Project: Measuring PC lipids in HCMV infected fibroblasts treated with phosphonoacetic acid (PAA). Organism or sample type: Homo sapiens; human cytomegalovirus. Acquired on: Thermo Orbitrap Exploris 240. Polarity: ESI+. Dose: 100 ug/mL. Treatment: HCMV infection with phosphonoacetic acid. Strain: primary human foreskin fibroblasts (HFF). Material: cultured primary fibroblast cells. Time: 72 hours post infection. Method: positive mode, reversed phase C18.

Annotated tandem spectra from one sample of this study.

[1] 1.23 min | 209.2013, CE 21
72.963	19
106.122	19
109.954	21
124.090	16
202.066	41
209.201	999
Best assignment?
Unknown.

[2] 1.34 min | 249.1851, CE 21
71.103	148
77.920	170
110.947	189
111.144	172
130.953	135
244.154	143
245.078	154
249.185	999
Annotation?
No confident match or formula.

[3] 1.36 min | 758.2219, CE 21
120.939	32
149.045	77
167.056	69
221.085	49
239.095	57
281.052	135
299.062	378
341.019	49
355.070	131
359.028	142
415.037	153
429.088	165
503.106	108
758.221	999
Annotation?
No annotation.

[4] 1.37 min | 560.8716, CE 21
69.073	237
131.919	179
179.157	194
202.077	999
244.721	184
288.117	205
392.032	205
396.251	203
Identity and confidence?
Unknown.

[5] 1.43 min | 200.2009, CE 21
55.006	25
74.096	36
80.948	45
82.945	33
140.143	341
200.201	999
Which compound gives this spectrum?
The ion is C12H26NO+. (p = 0.99).
Annotated peaks: m/z 200.201 C12H26NO+ precursor | m/z 140.143 C9H18N+ | m/z 74.096 C4H12N+

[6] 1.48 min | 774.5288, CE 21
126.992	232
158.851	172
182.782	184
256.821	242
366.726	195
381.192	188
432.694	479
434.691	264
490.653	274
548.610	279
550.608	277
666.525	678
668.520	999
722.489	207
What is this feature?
No annotation.

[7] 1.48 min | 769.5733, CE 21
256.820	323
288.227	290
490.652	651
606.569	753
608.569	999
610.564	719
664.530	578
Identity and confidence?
Unknown.

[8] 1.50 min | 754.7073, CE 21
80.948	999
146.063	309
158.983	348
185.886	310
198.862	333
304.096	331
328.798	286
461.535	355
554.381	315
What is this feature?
Unassigned.

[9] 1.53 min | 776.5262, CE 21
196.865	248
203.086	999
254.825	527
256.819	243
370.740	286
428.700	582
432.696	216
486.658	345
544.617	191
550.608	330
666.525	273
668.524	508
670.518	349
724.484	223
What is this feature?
Not annotated.

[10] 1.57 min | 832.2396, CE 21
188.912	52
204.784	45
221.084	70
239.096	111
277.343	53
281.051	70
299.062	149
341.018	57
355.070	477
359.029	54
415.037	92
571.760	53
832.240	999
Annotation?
Unassigned.

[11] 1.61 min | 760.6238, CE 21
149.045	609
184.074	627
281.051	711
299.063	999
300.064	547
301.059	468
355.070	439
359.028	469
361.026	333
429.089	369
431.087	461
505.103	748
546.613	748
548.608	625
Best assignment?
ether phosphatidylcholine; PC O-35:1; C43H86NO7P; [M+H]+.
Annotated peaks: m/z 184.074 C5H15NO4P+

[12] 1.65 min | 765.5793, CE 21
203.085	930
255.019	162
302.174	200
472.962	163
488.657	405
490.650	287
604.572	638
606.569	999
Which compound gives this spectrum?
Unknown.

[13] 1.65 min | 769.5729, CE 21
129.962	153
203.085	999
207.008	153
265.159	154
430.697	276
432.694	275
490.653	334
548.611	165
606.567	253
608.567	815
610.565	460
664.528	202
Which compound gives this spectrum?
Not annotated.

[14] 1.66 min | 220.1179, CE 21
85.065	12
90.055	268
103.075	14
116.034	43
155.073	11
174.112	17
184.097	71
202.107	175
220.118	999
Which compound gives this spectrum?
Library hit: pantothenic acid; C9H17NO5; [M+H]+; CC(C)(CO)C(O)C(=O)NCCC(=O)O. Belongs to Organic oxygen compounds > Organooxygen compounds.
Annotated peaks: m/z 220.118 C9H18NO5+ precursor | m/z 202.107 C9H16NO4+ | m/z 184.097 C9H14NO3+ | m/z 174.112 C8H16NO3+ | m/z 116.034 C4H6NO3+ from *C(=O)NCCC(=O)O | m/z 103.075 C5H11O2+ from *C(O)C(C)(C)CO | m/z 90.055 C3H8NO2+

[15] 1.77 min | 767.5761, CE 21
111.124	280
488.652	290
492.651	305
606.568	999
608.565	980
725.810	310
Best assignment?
Unassigned.

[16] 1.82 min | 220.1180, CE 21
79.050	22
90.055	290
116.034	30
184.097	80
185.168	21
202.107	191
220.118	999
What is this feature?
pantothenic acid, CC(C)(CO)C(O)C(=O)NCCC(=O)O; C9H17NO5, [M+H]+. No standard was run. Class: Organooxygen compounds. (p = 0.91).
Chance of each structure for C9H17NO5 [M+H]+: pantothenic acid, CC(C)(CO)C(O)C(=O)NCCC(=O)O: 91% | none of these: 9%
Annotated peaks: m/z 220.118 C9H18NO5+ precursor | m/z 202.107 C9H16NO4+ | m/z 184.097 C9H14NO3+ | m/z 116.034 C4H6NO3+ from *C(=O)NCCC(=O)O | m/z 90.055 C3H8NO2+

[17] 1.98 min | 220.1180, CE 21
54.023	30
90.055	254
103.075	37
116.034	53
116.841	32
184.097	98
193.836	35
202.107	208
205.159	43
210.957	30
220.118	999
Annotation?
[M+H]+, C9H17NO5, CC(C)(CO)C(O)C(=O)NCCC(=O)O, pantothenic acid [level 2]. (Organic oxygen compounds / Organooxygen compounds).
Annotated peaks: m/z 220.118 C9H18NO5+ precursor | m/z 202.107 C9H16NO4+ | m/z 184.097 C9H14NO3+ | m/z 116.034 C4H6NO3+ from *C(=O)NCCC(=O)O | m/z 103.075 C5H11O2+ from *C(O)C(C)(C)CO | m/z 90.055 C3H8NO2+

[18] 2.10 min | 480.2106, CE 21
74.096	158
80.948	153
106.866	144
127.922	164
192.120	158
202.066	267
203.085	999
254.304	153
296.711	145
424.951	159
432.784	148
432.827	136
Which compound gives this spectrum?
No confident match or formula.

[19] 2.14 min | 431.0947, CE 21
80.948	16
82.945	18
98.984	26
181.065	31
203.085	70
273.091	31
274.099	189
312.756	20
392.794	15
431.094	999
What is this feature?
No confident match or formula.

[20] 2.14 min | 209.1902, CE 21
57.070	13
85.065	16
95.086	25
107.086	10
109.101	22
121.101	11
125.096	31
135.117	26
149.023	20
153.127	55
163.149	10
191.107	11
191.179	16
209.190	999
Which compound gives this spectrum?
The ion is C14H25O+. (p = 1.00).
Annotated peaks: m/z 209.190 C14H25O+ precursor | m/z 191.179 C14H23+ | m/z 163.149 C12H19+ | m/z 153.127 C10H17O+ | m/z 135.117 C10H15+ | m/z 125.096 C8H13O+ | m/z 121.101 C9H13+ | m/z 109.101 C8H13+ | m/z 107.086 C8H11+ | m/z 95.086 C7H11+ | m/z 85.065 C5H9O+ | m/z 57.070 C4H9+

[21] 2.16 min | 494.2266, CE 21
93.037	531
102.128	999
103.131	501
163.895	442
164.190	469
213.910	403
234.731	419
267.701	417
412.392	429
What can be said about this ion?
Unassigned.

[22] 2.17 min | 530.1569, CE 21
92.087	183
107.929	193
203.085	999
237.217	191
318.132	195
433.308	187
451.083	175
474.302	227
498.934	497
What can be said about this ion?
Not annotated.

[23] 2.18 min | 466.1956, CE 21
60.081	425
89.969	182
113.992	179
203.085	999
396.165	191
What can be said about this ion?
No annotation.

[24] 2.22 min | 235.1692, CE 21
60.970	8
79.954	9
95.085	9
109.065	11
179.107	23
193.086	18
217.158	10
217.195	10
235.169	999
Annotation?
The ion is C15H23O2+. (p = 0.96).
Chance of each structure for C15H22O2 [M+H]+: CC(C)C(=O)C1=CC2C(=O)CC1(C)CC2(C)C: 13% | Petasol, C=C(C)C1CC2(C)C(=CC1=O)CCC(O)C2C: 3% | none of these: 84%
Annotated peaks: m/z 235.169 C15H23O2+ precursor | m/z 217.158 C15H21O+ | m/z 179.107 C11H15O2+ | m/z 109.065 C7H9O+ | m/z 95.085 C7H11+

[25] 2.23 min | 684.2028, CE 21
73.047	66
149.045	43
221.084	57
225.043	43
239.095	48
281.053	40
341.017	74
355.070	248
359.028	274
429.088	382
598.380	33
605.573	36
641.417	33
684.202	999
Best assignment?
No annotation.

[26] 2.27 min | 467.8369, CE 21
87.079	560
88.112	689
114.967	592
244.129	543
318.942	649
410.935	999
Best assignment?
No confident match or formula.

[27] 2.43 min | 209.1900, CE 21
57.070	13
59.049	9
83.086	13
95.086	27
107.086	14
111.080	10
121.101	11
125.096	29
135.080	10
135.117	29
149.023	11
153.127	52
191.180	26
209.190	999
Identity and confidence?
The ion is C14H25O+. (p = 1.00).
Annotated peaks: m/z 209.190 C14H25O+ precursor | m/z 191.180 C14H23+ | m/z 153.127 C10H17O+ | m/z 135.117 C10H15+ | m/z 125.096 C8H13O+ | m/z 121.101 C9H13+ | m/z 111.080 C7H11O+ | m/z 107.086 C8H11+ | m/z 95.086 C7H11+ | m/z 83.086 C6H11+ | m/z 59.049 C3H7O+ | m/z 57.070 C4H9+

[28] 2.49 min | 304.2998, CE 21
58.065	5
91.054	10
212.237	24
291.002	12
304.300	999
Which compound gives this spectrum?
The ion is C21H38N+. Class: Benzene and substituted derivatives. (p = 1.00).
Annotated peaks: m/z 304.300 C21H38N+ precursor | m/z 212.237 C14H30N+ | m/z 91.054 C7H7+ | m/z 58.065 C3H8N+

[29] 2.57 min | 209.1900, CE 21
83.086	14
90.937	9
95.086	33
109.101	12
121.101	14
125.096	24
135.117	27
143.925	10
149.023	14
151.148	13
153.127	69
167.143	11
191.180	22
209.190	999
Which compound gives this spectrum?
The ion is C14H25O+. (p = 1.00).
Annotated peaks: m/z 209.190 C14H25O+ precursor | m/z 191.180 C14H23+ | m/z 167.143 C11H19O+ | m/z 153.127 C10H17O+ | m/z 151.148 C11H19+ | m/z 135.117 C10H15+ | m/z 125.096 C8H13O+ | m/z 121.101 C9H13+ | m/z 109.101 C8H13+ | m/z 95.086 C7H11+ | m/z 83.086 C6H11+

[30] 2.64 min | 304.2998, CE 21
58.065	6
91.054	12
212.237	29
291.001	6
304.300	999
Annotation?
The ion is C21H38N+. Class: Benzene and substituted derivatives. (p = 1.00).
Annotated peaks: m/z 304.300 C21H38N+ precursor | m/z 212.237 C14H30N+ | m/z 91.054 C7H7+ | m/z 58.065 C3H8N+

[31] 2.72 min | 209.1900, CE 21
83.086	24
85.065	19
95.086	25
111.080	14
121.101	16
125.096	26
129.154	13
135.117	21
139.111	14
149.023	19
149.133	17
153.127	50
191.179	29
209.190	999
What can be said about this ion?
The ion is C14H25O+. (p = 1.00).
Annotated peaks: m/z 209.190 C14H25O+ precursor | m/z 191.179 C14H23+ | m/z 153.127 C10H17O+ | m/z 149.133 C11H17+ | m/z 139.111 C9H15O+ | m/z 135.117 C10H15+ | m/z 125.096 C8H13O+ | m/z 121.101 C9H13+ | m/z 111.080 C7H11O+ | m/z 95.086 C7H11+ | m/z 85.065 C5H9O+ | m/z 83.086 C6H11+

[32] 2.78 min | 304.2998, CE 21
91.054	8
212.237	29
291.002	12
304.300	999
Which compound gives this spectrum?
The ion is C21H38N+. Class: Benzene and substituted derivatives. (p = 1.00).
Annotated peaks: m/z 304.300 C21H38N+ precursor | m/z 212.237 C14H30N+ | m/z 91.054 C7H7+

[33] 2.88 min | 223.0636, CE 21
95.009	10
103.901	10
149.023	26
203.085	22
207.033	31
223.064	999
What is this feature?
Unassigned.
